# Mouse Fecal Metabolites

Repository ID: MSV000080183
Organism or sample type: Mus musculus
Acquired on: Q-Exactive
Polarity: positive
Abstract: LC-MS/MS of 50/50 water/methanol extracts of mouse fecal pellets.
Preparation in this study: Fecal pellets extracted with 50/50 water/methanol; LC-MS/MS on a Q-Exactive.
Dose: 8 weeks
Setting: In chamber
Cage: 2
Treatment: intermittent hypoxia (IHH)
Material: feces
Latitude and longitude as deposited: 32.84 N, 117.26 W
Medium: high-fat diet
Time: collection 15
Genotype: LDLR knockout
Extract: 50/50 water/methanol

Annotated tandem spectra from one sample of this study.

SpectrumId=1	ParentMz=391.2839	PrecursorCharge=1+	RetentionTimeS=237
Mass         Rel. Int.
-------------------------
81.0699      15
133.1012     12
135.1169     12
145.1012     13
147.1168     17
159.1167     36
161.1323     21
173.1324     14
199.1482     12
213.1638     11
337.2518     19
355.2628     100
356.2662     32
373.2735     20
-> cholic acid, CC(CCC(=O)O)C1CCC2C3C(O)CC4CC(O)CCC4(C)C3CC(O)C12C or a close isomer (C24H40O5, [M+H-H2O]+). Likely class: Steroids and steroid derivatives. (p = 0.94).
Peak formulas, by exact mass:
  373.2735 C24H37O3+ loss of H2O
  355.2628 C24H35O2+ loss of 2 H2O
  337.2518 C24H33O+ loss of 3 H2O
  213.1638 C16H21+
  199.1482 C15H19+
  173.1324 C13H17+
  161.1323 C12H17+
  159.1167 C12H15+
  147.1168 C11H15+
  145.1012 C11H13+
  135.1169 C10H15+
  133.1012 C10H13+
  81.0699 C6H9+
Candidates, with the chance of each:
  3alpha,12alpha-Dihydroxy-5beta-chol-8-en-24-oic Acid, CC(CCC(=O)O)C1CCC2C3=C(CC(O)C21C)C1(C)CCC(O)CC1CC3 as [M+H]+: 16%
  cholic acid, CC(CCC(=O)O)C1CCC2C3C(O)CC4CC(O)CCC4(C)C3CC(O)C12C as [M+H-H2O]+: 10%
  avicholic acid, CC(CCC(=O)O)C1C(O)CC2C3C(O)CC4CC(O)CCC4(C)C3CCC21C as [M+H-H2O]+: 3%
  not listed: 71%

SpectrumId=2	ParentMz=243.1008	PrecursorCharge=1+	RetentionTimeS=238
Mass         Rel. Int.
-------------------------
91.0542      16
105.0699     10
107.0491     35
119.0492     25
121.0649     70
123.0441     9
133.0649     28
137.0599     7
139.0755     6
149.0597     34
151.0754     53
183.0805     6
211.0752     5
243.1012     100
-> Ion formula C15H15O3+; adduct and structure open. Likely class: Stilbenes. (p = 1.00).
Peak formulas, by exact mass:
  243.1012 precursor
  211.0752 C14H11O2+ loss of CH4O
  183.0805 C13H11O+ loss of C2H4O2
  151.0754 C9H11O2+ loss of C6H4O
  149.0597 C9H9O2+ loss of C6H6O
  139.0755 C8H11O2+
  137.0599 C8H9O2+
  133.0649 C9H9O+
  123.0441 C7H7O2+
  121.0649 C8H9O+
  119.0492 C8H7O+
  107.0491 C7H7O+
  105.0699 C8H9+
  91.0542 C7H7+

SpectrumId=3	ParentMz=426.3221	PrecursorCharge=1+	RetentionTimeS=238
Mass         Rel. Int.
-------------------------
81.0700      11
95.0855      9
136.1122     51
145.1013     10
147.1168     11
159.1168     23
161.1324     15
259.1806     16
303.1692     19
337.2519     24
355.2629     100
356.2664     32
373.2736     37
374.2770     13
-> Ion formula C24H44NO5+; adduct and structure open. Likely class: Steroids and steroid derivatives. (p = 1.00).
Peak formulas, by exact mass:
  373.2736 C24H37O3+ loss of 2 H2O + NH3
  355.2629 C24H35O2+ loss of H9NO3
  337.2519 C24H33O+ loss of H11NO4
  161.1324 C12H17+
  159.1168 C12H15+
  147.1168 C11H15+
  145.1013 C11H13+
  95.0855 C7H11+
  81.0700 C6H9+

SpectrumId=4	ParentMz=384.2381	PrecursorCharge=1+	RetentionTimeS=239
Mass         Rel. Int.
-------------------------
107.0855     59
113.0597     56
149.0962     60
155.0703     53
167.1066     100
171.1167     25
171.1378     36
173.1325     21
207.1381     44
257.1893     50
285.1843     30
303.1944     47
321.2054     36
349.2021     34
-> Likely formula C20H30O6 ([M+NH4]+, ion C20H34NO6+). (p = 0.91).
Peak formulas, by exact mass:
  349.2021 C20H29O5+ loss of H2O + NH3
  321.2054 C19H29O4+ loss of CH5NO2
  303.1944 C19H27O3+ loss of CH7NO3
  285.1843 C19H25O2+ loss of CH9NO4
  257.1893 C18H25O+
  207.1381 C13H19O2+
  173.1325 C13H17+
  171.1378 C10H19O2+
  171.1167 C13H15+
  167.1066 C10H15O2+
  155.0703 C8H11O3+
  149.0962 C10H13O+
  113.0597 C6H9O2+
  107.0855 C8H11+

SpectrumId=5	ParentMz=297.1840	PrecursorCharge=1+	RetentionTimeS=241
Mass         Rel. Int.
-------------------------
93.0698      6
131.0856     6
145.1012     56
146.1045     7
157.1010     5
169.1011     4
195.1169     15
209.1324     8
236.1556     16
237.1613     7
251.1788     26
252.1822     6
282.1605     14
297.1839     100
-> Ion formula C20H25O2+; adduct and structure open. Likely class: Prenol lipids. (p = 1.00).
Peak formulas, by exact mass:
  297.1839 precursor
  251.1788 C19H23+ loss of CH2O2
  209.1324 C16H17+ loss of C4H8O2
  195.1169 C15H15+
  169.1011 C13H13+
  157.1010 C12H13+
  145.1012 C11H13+
  131.0856 C10H11+
  93.0698 C7H9+

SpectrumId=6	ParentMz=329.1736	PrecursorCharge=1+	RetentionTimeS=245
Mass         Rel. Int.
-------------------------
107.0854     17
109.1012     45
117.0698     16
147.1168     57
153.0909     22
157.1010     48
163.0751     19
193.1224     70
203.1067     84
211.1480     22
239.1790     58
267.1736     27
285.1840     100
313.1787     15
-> Ion formula C20H25O4+; adduct and structure open. (p = 0.97).
Peak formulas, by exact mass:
  285.1840 C19H25O2+ loss of CO2
  267.1736 C19H23O+ loss of CH2O3
  239.1790 C18H23+ loss of C2H2O4
  211.1480 C16H19+
  203.1067 C13H15O2+
  193.1224 C12H17O2+
  163.0751 C10H11O2+
  157.1010 C12H13+
  153.0909 C9H13O2+
  147.1168 C11H15+
  117.0698 C9H9+
  109.1012 C8H13+
  107.0854 C8H11+

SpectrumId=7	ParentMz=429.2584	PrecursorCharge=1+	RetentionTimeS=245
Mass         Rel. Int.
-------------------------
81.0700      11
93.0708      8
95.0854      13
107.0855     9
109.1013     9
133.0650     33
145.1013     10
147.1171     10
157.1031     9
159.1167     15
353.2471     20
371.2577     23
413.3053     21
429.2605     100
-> Likely formula C24H38O5 ([M+Na]+, ion C24H38NaO5+). Likely class: Steroids and steroid derivatives. (p = 0.99).
Peak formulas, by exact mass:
  429.2605 precursor
  159.1167 C12H15+
  147.1171 C11H15+
  145.1013 C11H13+
  133.0650 C9H9O+
  109.1013 C8H13+
  107.0855 C8H11+
  95.0854 C7H11+
  93.0708 C7H9+
  81.0700 C6H9+
Candidates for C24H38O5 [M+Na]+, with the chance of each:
  3alpha,6beta,7beta-Trihydroxy-5beta-chol-22-en-24-oic Acid, CC(C=CC(=O)O)C1CCC2C3C(O)C(O)C4CC(O)CCC4(C)C3CCC12C: 9%
  7-Ketodeoxycholic acid, CC(CCC(=O)O)C1CCC2C3C(=O)CC4CC(O)CCC4(C)C3CC(O)C12C: 9%
  not listed: 82%

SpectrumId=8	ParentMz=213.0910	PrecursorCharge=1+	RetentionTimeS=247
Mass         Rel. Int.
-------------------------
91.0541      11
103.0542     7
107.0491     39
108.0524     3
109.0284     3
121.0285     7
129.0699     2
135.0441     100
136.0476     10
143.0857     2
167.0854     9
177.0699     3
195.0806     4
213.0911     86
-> Ion formula C14H13O2+; adduct and structure open. Likely class: Stilbenes. (p = 1.00).
Peak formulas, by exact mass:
  213.0911 precursor
  195.0806 C14H11O+ loss of H2O
  167.0854 C13H11+ loss of CH2O2
  135.0441 C8H7O2+ loss of C6H6
  121.0285 C7H5O2+ loss of C7H8
  107.0491 C7H7O+
  103.0542 C8H7+
  91.0541 C7H7+

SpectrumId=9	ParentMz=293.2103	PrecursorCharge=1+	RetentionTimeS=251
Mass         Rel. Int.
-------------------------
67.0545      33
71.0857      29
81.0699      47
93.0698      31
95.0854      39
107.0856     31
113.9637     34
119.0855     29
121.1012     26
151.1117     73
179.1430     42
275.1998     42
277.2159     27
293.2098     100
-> Ion formula C18H29O3+; adduct and structure open. (p = 1.00).
Peak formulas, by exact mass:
  293.2098 precursor
  275.1998 C18H27O2+ loss of H2O
  179.1430 C12H19O+
  151.1117 C10H15O+
  121.1012 C9H13+
  119.0855 C9H11+
  107.0856 C8H11+
  95.0854 C7H11+
  93.0698 C7H9+
  81.0699 C6H9+
  71.0857 C5H11+
  67.0545 C5H7+

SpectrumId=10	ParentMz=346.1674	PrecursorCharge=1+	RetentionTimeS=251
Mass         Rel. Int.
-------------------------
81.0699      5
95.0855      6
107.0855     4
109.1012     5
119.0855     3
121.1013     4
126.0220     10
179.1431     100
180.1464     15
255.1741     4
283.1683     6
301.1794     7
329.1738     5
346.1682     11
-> Ion formula C16H28NO5S+; adduct and structure open. (p = 0.92).
Peak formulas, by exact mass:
  346.1682 precursor
  179.1431 C12H19O+
  126.0220 C2H8NO3S+
  121.1013 C9H13+
  109.1012 C8H13+
  95.0855 C7H11+
  81.0699 C6H9+

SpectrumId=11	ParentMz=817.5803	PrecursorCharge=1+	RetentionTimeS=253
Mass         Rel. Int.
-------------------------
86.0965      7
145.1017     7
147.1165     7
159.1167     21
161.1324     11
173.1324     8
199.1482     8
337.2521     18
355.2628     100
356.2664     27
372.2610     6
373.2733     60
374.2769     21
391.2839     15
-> Ion formula C48H81O10+; adduct and structure open. Likely class: Steroids and steroid derivatives. (p = 1.00).
Peak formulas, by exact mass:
  391.2839 C24H39O4+
  373.2733 C24H37O3+
  355.2628 C24H35O2+
  337.2521 C24H33O+
  199.1482 C15H19+
  173.1324 C13H17+
  161.1324 C12H17+
  159.1167 C12H15+
  147.1165 C11H15+
  145.1017 C11H13+
Candidates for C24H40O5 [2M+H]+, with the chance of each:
  Muricholic acid, CC(CCC(=O)O)C1CCC2C3C(O)C(O)C4CC(O)CCC4(C)C3CCC12C: 30%
  not listed: 70%

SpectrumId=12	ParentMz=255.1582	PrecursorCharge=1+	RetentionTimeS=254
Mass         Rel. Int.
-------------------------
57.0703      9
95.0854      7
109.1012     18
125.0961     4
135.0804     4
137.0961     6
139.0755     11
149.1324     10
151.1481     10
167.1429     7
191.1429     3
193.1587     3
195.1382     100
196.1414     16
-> Ion formula C14H23O4+; adduct and structure open. (p = 0.99).
Peak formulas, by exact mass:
  195.1382 C12H19O2+ loss of C2H4O2
  167.1429 C11H19O+ loss of C3H4O3
  151.1481 C11H19+
  149.1324 C11H17+
  139.0755 C8H11O2+
  137.0961 C9H13O+
  125.0961 C8H13O+
  109.1012 C8H13+
  95.0854 C7H11+
  57.0703 C4H9+

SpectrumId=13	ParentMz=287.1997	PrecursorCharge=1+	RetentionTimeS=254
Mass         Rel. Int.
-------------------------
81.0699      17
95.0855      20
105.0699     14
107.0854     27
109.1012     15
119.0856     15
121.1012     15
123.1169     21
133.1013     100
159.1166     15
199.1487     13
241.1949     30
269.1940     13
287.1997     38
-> Ion formula C19H27O2+; adduct and structure open. (p = 1.00).
Peak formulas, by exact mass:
  287.1997 precursor
  241.1949 C18H25+ loss of CH2O2
  199.1487 C15H19+ loss of C4H8O2
  159.1166 C12H15+
  133.1013 C10H13+
  123.1169 C9H15+
  121.1012 C9H13+
  119.0856 C9H11+
  109.1012 C8H13+
  107.0854 C8H11+
  105.0699 C8H9+
  95.0855 C7H11+
  81.0699 C6H9+

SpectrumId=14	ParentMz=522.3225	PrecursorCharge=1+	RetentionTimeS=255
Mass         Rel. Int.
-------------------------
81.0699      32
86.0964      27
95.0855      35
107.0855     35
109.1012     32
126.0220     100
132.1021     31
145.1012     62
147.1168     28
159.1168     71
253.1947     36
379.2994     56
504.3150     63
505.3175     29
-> Ion formula C29H48NO5S+; adduct and structure open. Likely class: Steroids and steroid derivatives. (p = 0.97).
Peak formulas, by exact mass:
  504.3150 C29H46NO4S+ loss of H2O
  379.2994 C27H39O+
  253.1947 C19H25+
  159.1168 C12H15+
  147.1168 C11H15+
  145.1012 C11H13+
  132.1021 C6H14NO2+
  126.0220 C2H8NO3S+
  109.1012 C8H13+
  107.0855 C8H11+
  95.0855 C7H11+
  86.0964 C5H12N+
  81.0699 C6H9+

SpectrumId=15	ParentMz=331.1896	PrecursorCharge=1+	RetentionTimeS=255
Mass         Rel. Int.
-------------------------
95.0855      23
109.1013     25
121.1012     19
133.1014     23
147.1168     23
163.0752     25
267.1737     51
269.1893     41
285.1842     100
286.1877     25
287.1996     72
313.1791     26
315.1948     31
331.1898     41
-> Ion formula C20H27O4+; adduct and structure open. (p = 1.00).
Peak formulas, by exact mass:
  331.1898 precursor
  313.1791 C20H25O3+ loss of H2O
  287.1996 C19H27O2+ loss of CO2
  285.1842 C19H25O2+ loss of CH2O2
  269.1893 C19H25O+ loss of CH2O3
  267.1737 C19H23O+ loss of CH2O2 + H2O
  163.0752 C10H11O2+
  147.1168 C11H15+
  133.1014 C10H13+
  121.1012 C9H13+
  109.1013 C8H13+
  95.0855 C7H11+

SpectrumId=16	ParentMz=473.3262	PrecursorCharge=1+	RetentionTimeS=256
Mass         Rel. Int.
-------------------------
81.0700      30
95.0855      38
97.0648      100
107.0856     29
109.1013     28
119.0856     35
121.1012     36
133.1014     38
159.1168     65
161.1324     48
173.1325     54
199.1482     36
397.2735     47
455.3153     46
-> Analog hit: Asiatic Acid | CC1CCC2(C(=O)O)CCC3(C)C(=CCC4C5(C)CC(O)C(O)C(C)(CO)C5CCC43C)C2C1C | [M+H-H2O]+ | delta +1.9793 | +O -CH2. 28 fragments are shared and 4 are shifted. That gives C29H45O5+. The formula is firmer than the structure.
Peak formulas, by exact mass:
  455.3153 C29H43O4+ loss of H2O
  199.1482 C15H19+
  173.1325 C13H17+
  161.1324 C12H17+
  159.1168 C12H15+
  133.1014 C10H13+
  121.1012 C9H13+
  119.0856 C9H11+
  109.1013 C8H13+
  107.0856 C8H11+
  97.0648 C6H9O+
  95.0855 C7H11+
  81.0700 C6H9+

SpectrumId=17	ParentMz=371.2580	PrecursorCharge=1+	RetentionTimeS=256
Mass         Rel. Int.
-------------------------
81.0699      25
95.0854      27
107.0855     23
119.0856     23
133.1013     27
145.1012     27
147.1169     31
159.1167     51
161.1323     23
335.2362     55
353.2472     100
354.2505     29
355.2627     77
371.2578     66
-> Ion formula C24H35O3+; adduct and structure open. Likely class: Steroids and steroid derivatives. (p = 1.00).
Peak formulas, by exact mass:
  371.2578 precursor
  353.2472 C24H33O2+ loss of H2O
  335.2362 C24H31O+ loss of 2 H2O
  161.1323 C12H17+
  159.1167 C12H15+
  147.1169 C11H15+
  145.1012 C11H13+
  133.1013 C10H13+
  119.0856 C9H11+
  107.0855 C8H11+
  95.0854 C7H11+
  81.0699 C6H9+

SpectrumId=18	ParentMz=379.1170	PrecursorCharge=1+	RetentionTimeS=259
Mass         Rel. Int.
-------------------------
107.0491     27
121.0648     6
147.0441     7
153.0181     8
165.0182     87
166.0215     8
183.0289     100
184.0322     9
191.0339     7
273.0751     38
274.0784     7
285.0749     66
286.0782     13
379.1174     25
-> Likely formula C22H18O6 ([M+H]+, ion C22H19O6+). Likely class: Diarylheptanoids. (p = 1.00).
Peak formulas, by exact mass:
  379.1174 precursor
  285.0749 C16H13O5+ loss of C6H6O
  273.0751 C15H13O5+
  191.0339 C10H7O4+
  183.0289 C8H7O5+
  165.0182 C8H5O4+
  153.0181 C7H5O4+
  147.0441 C9H7O2+
  121.0648 C8H9O+
  107.0491 C7H7O+
Candidates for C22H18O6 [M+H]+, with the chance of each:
  Phelligrin A, O=C1CC(c2ccc(O)cc2)Oc2cc(O)c(Cc3ccccc3O)c(O)c21: 13%
  O=C1CC(c2ccc(O)cc2)Oc2c(Cc3ccccc3O)c(O)cc(O)c21 (in silico): 4%
  not listed: 83%

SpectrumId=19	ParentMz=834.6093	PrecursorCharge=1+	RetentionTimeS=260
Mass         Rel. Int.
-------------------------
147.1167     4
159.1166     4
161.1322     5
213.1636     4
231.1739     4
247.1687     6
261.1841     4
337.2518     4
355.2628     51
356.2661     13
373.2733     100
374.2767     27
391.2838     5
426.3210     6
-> Ion formula C48H84NO10+; adduct and structure open. (p = 0.95).
Peak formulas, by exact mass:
  426.3210 C24H44NO5+
  391.2838 C24H39O4+
  373.2733 C24H37O3+
  355.2628 C24H35O2+
  337.2518 C24H33O+
  247.1687 C16H23O2+
  161.1322 C12H17+
  159.1166 C12H15+
  147.1167 C11H15+

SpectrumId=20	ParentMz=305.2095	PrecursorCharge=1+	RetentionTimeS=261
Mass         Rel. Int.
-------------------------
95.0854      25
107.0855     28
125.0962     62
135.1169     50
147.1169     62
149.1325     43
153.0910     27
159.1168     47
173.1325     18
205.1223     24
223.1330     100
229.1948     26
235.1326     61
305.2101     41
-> Ion formula C19H29O3+; adduct and structure open. (p = 1.00).
Peak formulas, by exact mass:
  305.2101 precursor
  235.1326 C14H19O3+ loss of C5H10
  229.1948 C17H25+ loss of C2H4O3
  223.1330 C13H19O3+ loss of C6H10
  205.1223 C13H17O2+
  173.1325 C13H17+
  159.1168 C12H15+
  153.0910 C9H13O2+
  149.1325 C11H17+
  147.1169 C11H15+
  135.1169 C10H15+
  125.0962 C8H13O+
  107.0855 C8H11+
  95.0854 C7H11+

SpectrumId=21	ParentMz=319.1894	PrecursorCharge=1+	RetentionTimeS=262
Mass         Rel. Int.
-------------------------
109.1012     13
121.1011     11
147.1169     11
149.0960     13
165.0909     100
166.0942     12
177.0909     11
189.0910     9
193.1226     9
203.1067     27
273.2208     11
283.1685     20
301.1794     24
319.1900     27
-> Ion formula C19H27O4+; adduct and structure open. (p = 1.00).
Peak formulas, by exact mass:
  319.1900 precursor
  301.1794 C19H25O3+ loss of H2O
  283.1685 C19H23O2+ loss of 2 H2O
  203.1067 C13H15O2+
  193.1226 C12H17O2+
  189.0910 C12H13O2+
  177.0909 C11H13O2+
  165.0909 C10H13O2+
  149.0960 C10H13O+
  147.1169 C11H15+
  121.1011 C9H13+
  109.1012 C8H13+

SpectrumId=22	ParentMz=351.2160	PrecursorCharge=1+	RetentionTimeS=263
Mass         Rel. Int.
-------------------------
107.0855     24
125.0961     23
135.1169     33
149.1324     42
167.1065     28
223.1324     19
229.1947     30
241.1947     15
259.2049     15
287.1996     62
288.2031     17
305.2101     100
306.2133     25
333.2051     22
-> Likely formula C20H30O5 ([M+H]+, ion C20H31O5+). (p = 0.94).
Peak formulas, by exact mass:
  333.2051 C20H29O4+ loss of H2O
  305.2101 C19H29O3+ loss of CH2O2
  287.1996 C19H27O2+ loss of CH2O2 + H2O
  259.2049 C18H27O+ loss of C2H4O4
  241.1947 C18H25+
  229.1947 C17H25+
  223.1324 C13H19O3+
  167.1065 C10H15O2+
  149.1324 C11H17+
  135.1169 C10H15+
  125.0961 C8H13O+
  107.0855 C8H11+

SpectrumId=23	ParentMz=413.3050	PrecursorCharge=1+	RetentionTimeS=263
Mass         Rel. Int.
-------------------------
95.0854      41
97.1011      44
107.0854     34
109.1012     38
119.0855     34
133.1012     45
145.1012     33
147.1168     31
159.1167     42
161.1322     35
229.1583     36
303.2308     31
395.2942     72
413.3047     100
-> Level 3: related to the [M+H-H2O]+ ion of 9-acetyl-17-hydroxy-10,14-dimethyl-20-oxahexacyclo[11.9.0.0<2,10>.0<4,9>.0<14, 19>.0<19,21>]docosane, CC(=O)C12CCCCC1CC1C3CC4OC45CC(O)CCC5(C)C3CCC12C, with +C2H4O (+44.0262 Da). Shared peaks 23, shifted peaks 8. Ion formula C27H41O3+. Treat the relationship as a lead only.
Peak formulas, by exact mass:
  413.3047 precursor
  395.2942 C27H39O2+ loss of H2O
  229.1583 C16H21O+
  161.1322 C12H17+
  159.1167 C12H15+
  147.1168 C11H15+
  145.1012 C11H13+
  133.1012 C10H13+
  119.0855 C9H11+
  109.1012 C8H13+
  107.0854 C8H11+
  95.0854 C7H11+

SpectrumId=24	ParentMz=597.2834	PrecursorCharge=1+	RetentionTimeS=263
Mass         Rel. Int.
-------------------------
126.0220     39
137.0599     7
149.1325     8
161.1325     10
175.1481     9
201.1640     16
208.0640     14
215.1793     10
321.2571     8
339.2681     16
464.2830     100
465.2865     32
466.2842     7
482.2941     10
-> Taurochenodeoxycholic acid 3-sulfate, CC(CCC(=O)NCCS(=O)(=O)O)C1CCC2C3C(O)CC4CC(OS(=O)(=O)O)CCC4(C)C3CCC12C or a close isomer (C26H45NO9S2, [M+NH4]+). Likely class: Steroids and steroid derivatives. (p = 0.90).
Peak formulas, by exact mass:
  482.2941 C23H48NO5S2+
  466.2842 C22H44NO7S+
  339.2681 C24H35O+
  215.1793 C16H23+
  208.0640 C7H14NO4S+
  201.1640 C15H21+
  175.1481 C13H19+
  161.1325 C12H17+
  149.1325 C11H17+
  137.0599 C8H9O2+
  126.0220 C2H8NO3S+
Candidates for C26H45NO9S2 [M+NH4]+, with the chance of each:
  Taurochenodeoxycholic acid 3-sulfate, CC(CCC(=O)NCCS(=O)(=O)O)C1CCC2C3C(O)CC4CC(OS(=O)(=O)O)CCC4(C)C3CCC12C: 38%
  Taurochenodeoxycholic acid 7-sulfate, CC(CCC(=O)NCCS(=O)(=O)O)C1CCC2C3C(OS(=O)(=O)O)CC4CC(O)CCC4(C)C3CCC12C: 12%
  taurodeoxycholic acid 3-sulfate, CC(CCC(=O)NCCS(=O)(=O)O)C1CCC2C3CCC4CC(OS(=O)(=O)O)CCC4(C)C3CC(O)C12C: 9%
  not listed: 41%

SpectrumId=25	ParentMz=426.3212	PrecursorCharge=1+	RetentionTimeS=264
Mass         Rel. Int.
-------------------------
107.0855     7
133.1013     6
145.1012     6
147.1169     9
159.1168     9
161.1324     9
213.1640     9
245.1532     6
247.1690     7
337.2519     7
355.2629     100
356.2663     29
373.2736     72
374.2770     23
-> Level 2: cholic acid | C24H40O5 | [M+NH4]+ | CC(CCC(=O)O)C1CCC2C3C(O)CC4CC(O)CCC4(C)C3CC(O)C12C. Class: Lipids and lipid-like molecules > Steroids and steroid derivatives.
Peak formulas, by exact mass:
  373.2736 C24H37O3+ loss of 2 H2O + NH3
  355.2629 C24H35O2+ loss of H9NO3
  337.2519 C24H33O+ loss of H11NO4
  213.1640 C16H21+
  161.1324 C12H17+
  159.1168 C12H15+
  147.1169 C11H15+
  145.1012 C11H13+
  133.1013 C10H13+
  107.0855 C8H11+

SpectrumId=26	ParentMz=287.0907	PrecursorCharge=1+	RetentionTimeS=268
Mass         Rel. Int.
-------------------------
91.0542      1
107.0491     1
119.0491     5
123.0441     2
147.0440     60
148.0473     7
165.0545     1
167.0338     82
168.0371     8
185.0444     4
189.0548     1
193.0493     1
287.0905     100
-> [M+H]+, C16H14O5, c12c(O)cc(OC)cc1OC(c1ccc(O)cc1)CC2=O, Sakuranetin [level 2]. (Flavonoids).
Peak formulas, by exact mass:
  287.0905 precursor
  167.0338 C8H7O4+
  165.0545 C9H9O3+
  147.0440 C9H7O2+
  123.0441 C7H7O2+
  119.0491 C8H7O+
  107.0491 C7H7O+
  91.0542 C7H7+ benzyl/tropylium

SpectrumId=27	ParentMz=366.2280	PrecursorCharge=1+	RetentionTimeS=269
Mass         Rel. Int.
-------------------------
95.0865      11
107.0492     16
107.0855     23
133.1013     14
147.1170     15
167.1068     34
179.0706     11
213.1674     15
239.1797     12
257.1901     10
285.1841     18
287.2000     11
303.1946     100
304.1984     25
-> Ion formula probably C20H32NO5+. (p = 0.70).
Peak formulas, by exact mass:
  303.1946 C19H27O3+ loss of CH5NO2
  287.2000 C19H27O2+ loss of CH5NO3
  285.1841 C19H25O2+ loss of CH7NO3
  257.1901 C18H25O+
  239.1797 C18H23+
  179.0706 C10H11O3+
  167.1068 C10H15O2+
  147.1170 C11H15+
  133.1013 C10H13+
  107.0855 C8H11+
  107.0492 C7H7O+
  95.0865 C7H11+
Candidates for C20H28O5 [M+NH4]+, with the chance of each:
  Gibberellin A53, C=C1CC23CC1(O)CCC2C1(C)CCCC(C)(C(=O)O)C1C3C(=O)O: 11%
  Gibberellin A14, C=C1CC23CC1CCC2C1(C)CCC(O)C(C)(C(=O)O)C1C3C(=O)O: 5%
  not listed: 84%

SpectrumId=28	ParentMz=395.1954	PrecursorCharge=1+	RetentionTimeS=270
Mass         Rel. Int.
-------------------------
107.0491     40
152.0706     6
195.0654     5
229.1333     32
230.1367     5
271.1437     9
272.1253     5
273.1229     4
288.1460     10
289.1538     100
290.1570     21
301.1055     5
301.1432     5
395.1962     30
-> Likely formula C23H26N2O4 ([M+H]+, ion C23H27N2O4+). (p = 0.97).
Peak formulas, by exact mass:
  395.1962 precursor
  301.1432 C18H21O4+ loss of C5H6N2
  289.1538 C16H21N2O3+
  271.1437 C16H19N2O2+
  229.1333 C14H17N2O+
  195.0654 C10H11O4+
  152.0706 C8H10NO2+
  107.0491 C7H7O+

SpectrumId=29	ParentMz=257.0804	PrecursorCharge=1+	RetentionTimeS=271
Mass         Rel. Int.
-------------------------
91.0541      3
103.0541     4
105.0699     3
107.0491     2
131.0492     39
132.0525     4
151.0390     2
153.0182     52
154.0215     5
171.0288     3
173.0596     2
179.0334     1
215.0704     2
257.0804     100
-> Level 2: Pinocembrin | C15H12O4 | [M+H]+ | O=C1CC(c2ccccc2)Oc2cc(O)cc(O)c21. (Phenylpropanoids and polyketides > Flavonoids).
Peak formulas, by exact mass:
  257.0804 precursor
  215.0704 C13H11O3+ loss of C2H2O
  179.0334 C9H7O4+ loss of C6H6
  173.0596 C11H9O2+ loss of C4H4O2
  153.0182 C7H5O4+
  151.0390 C8H7O3+
  131.0492 C9H7O+
  107.0491 C7H7O+
  103.0541 C8H7+

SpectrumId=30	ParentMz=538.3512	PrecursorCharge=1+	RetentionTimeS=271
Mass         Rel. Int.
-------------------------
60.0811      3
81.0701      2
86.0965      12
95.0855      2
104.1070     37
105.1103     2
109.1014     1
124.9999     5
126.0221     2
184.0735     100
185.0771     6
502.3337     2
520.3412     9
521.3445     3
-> Lipid LPC 18:1;O (C26H52NO8P, [M+H]+); chains and positions are not fixed. (p = 0.90).
Peak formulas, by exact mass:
  520.3412 C26H51NO7P+ loss of H2O
  184.0735 C5H15NO4P+
  124.9999 C2H6O4P+
  104.1070 C5H14NO+
  86.0965 C5H12N+

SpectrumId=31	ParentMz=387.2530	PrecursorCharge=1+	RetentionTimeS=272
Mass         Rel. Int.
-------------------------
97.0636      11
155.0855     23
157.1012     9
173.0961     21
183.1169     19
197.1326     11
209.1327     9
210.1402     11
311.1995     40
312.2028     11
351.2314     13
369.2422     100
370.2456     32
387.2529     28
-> Ion formula C24H35O4+; adduct and structure open. Likely class: Steroids and steroid derivatives. (p = 1.00).
Peak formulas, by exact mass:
  387.2529 precursor
  369.2422 C24H33O3+ loss of H2O
  351.2314 C24H31O2+ loss of 2 H2O
  311.1995 C21H27O2+ loss of C3H8O2
  209.1327 C16H17+
  197.1326 C15H17+
  183.1169 C14H15+
  173.0961 C12H13O+
  157.1012 C12H13+
  155.0855 C12H11+
  97.0636 C6H9O+
Candidates, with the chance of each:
  12alpha-hydroxy-3-oxochola-4,6-dien-24-oate, CC(CCC(=O)O)C1CCC2C3C=CC4=CC(=O)CCC4(C)C3CC(O)C12C as [M+H]+: 30%
  7alpha,12alpha-dihydroxy-3-oxochol-4-en-24-oate, CC(CCC(=O)O)C1CCC2C3C(O)CC4=CC(=O)CCC4(C)C3CC(O)C12C as [M+H-H2O]+: 5%
  not listed: 65%

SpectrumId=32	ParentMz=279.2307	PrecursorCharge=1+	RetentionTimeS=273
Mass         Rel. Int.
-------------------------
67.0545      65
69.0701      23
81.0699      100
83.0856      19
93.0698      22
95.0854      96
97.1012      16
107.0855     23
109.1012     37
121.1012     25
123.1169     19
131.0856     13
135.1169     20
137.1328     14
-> Ion formula C18H31O2+; adduct and structure open. Likely class: Fatty Acyls. (p = 1.00).
Peak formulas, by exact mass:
  137.1328 C10H17+
  135.1169 C10H15+
  131.0856 C10H11+
  123.1169 C9H15+
  121.1012 C9H13+
  109.1012 C8H13+
  107.0855 C8H11+
  97.1012 C7H13+
  95.0854 C7H11+
  93.0698 C7H9+
  83.0856 C6H11+
  81.0699 C6H9+
  69.0701 C5H9+
  67.0545 C5H7+

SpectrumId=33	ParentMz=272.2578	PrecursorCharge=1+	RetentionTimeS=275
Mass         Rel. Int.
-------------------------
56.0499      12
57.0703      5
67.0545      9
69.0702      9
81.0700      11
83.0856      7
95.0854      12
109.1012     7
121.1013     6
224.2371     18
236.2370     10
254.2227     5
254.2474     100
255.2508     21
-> Level 3: related to SPB 17:1;O2, with -CH2 (-14.0157 Da). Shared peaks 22, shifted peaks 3. Ion C16H34NO2+, neutral C16H33NO2. Treat the relationship as a lead only.
Peak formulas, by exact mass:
  254.2474 C16H32NO+ loss of H2O
  236.2370 C16H30N+ loss of 2 H2O
  224.2371 C15H30N+ loss of CH4O2
  121.1013 C9H13+
  109.1012 C8H13+
  95.0854 C7H11+
  83.0856 C6H11+
  81.0700 C6H9+
  69.0702 C5H9+
  67.0545 C5H7+
  57.0703 C4H9+
  56.0499 C3H6N+
